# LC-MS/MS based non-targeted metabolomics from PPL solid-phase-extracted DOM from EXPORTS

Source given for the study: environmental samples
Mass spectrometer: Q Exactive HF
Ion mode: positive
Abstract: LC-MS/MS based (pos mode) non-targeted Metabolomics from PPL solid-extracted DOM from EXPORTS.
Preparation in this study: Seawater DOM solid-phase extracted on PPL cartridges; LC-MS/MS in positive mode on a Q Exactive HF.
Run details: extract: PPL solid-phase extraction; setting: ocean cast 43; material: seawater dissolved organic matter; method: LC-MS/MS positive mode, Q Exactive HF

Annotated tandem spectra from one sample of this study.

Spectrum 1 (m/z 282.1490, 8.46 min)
1) 212.107(28) (C14H14NO+)
2) 195.122(1)
3) 195.081(99) (C14H11O+)
4) 194.097(9) (C14H12N+)
5) 167.086(100) (C13H11+)
6) 165.070(3)
7) 152.062(1)
8) 71.050(6) (C4H7O+)
Best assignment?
Likely formula C18H19NO2 ([M+H]+, ion C18H20NO2+). (p = 0.97).
Possible structures for C18H19NO2 [M+H]+ (probability): CCCC(=O)NC(C(=O)c1ccccc1)c1ccccc1 (in silico), p=0.07 | 2-methyl-N-(2-oxo-1,2-diphenylethyl)propanamide, CC(C)C(=O)NC(C(=O)c1ccccc1)c1ccccc1, p=0.05 | none of these, p=0.88

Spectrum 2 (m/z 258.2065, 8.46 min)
1) 226.180(100) (C13H24NO2+)
2) 181.159(16) (C12H21O+)
3) 180.175(34) (C12H22N+)
4) 163.148(39) (C12H19+)
5) 121.101(15) (C9H13+)
6) 107.086(16) (C8H11+)
7) 97.102(16) (C7H13+)
8) 95.086(19) (C7H11+)
9) 83.086(24) (C6H11+)
10) 81.070(24) (C6H9+)
What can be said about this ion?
Likely formula C14H27NO3 ([M+H]+, ion C14H28NO3+). Class: Fatty Acyls. (p = 0.98).
Possible structures for C14H27NO3 [M+H]+ (probability): COC(=O)CCCCCCCCCCCC(N)=O (in silico), p=0.09 | 14-amino-14-oxotetradecanoic acid, NC(=O)CCCCCCCCCCCCC(=O)O (in silico), p=0.03 | none of these, p=0.88

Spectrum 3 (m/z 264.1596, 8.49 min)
1) 232.133(20) (C14H18NO2+)
2) 162.091(20) (C10H12NO+)
3) 143.107(5) (C8H15O2+)
4) 122.060(100) (C7H8NO+)
5) 105.034(42) (C7H5O+)
6) 83.086(38) (C6H11+)
7) 79.055(9) (C6H7+)
8) 73.065(44) (C4H9O+)
Best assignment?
Likely formula C15H21NO3 ([M+H]+, ion C15H22NO3+). (p = 0.99).
Possible structures for C15H21NO3 [M+H]+ (probability): COC(=O)C(C)(C)C(C)(C)NC(=O)c1ccccc1 (in silico), p=0.19 | none of these, p=0.81

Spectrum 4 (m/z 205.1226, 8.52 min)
1) 205.122(100) (C13H17O2+ precursor)
2) 187.112(22) (C13H15O+)
3) 177.128(9) (C12H17O+)
4) 163.111(12)
5) 159.117(25) (C12H15+)
6) 149.023(8)
7) 145.101(21) (C11H13+)
8) 135.080(10) (C9H11O+)
9) 131.086(8) (C10H11+)
10) 121.101(8) (C9H13+)
Annotation?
The ion is C13H17O2+. (p = 1.00)

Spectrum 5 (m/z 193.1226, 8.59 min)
1) 193.122(100) (C12H17O2+ precursor)
2) 175.149(3)
3) 169.975(3)
4) 137.060(28) (C8H9O2+)
5) 135.117(3)
6) 133.101(3)
7) 119.086(4) (C9H11+)
8) 109.065(10) (C7H9O+)
9) 105.070(3)
10) 57.071(68) (C4H9+)
What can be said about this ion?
Likely formula C12H16O2 ([M+H]+, ion C12H17O2+). (p = 0.95).
Possible structures for C12H16O2 [M+H]+ (probability): 3-tert-butyl-4-methoxybenzaldehyde, COc1ccc(C=O)cc1C(C)(C)C, p=0.10 | 5-tert-butyl-2-methoxybenzaldehyde, COc1ccc(C(C)(C)C)cc1C=O, p=0.05 | none of these, p=0.85

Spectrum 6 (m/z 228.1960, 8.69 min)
1) 175.148(28) (C13H19+)
2) 133.101(14) (C10H13+)
3) 109.102(52) (C8H13+)
4) 97.102(20) (C7H13+)
5) 95.086(100) (C7H11+)
6) 83.086(38) (C6H11+)
7) 81.071(46) (C6H9+)
8) 69.071(22) (C5H9+)
9) 67.055(33) (C5H7+)
10) 55.055(19) (C4H7+)
Best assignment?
The ion is C13H26NO2+. (p = 1.00)

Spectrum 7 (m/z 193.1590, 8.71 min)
1) 193.159(100) (C13H21O+ precursor)
2) 175.148(89) (C13H19+)
3) 147.117(33) (C11H15+)
4) 133.101(51) (C10H13+)
5) 119.086(51) (C9H11+)
6) 109.101(30) (C8H13+)
7) 95.086(67) (C7H11+)
8) 93.070(36) (C7H9+)
9) 81.070(47) (C6H9+)
10) 67.055(32) (C5H7+)
Annotation?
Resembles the [M+H-2H2O]+ spectrum of 12-Hydroxy lauric acid (O=C(O)CCCCCCCCCCCO, m/z 181.1587); the precursor differs by +C. Ion formula C13H21O+.

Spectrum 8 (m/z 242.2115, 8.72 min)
1) 242.212(100) (C14H28NO2+ precursor)
2) 210.186(32) (C13H24NO+)
3) 175.148(16)
4) 109.102(23) (C8H13+)
5) 95.086(41) (C7H11+)
6) 83.086(21) (C6H11+)
7) 81.070(26) (C6H9+)
8) 71.050(31) (C4H7O+)
9) 69.071(19) (C5H9+)
10) 67.055(19) (C5H7+)
What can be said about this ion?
The ion is C14H28NO2+. (p = 1.00)
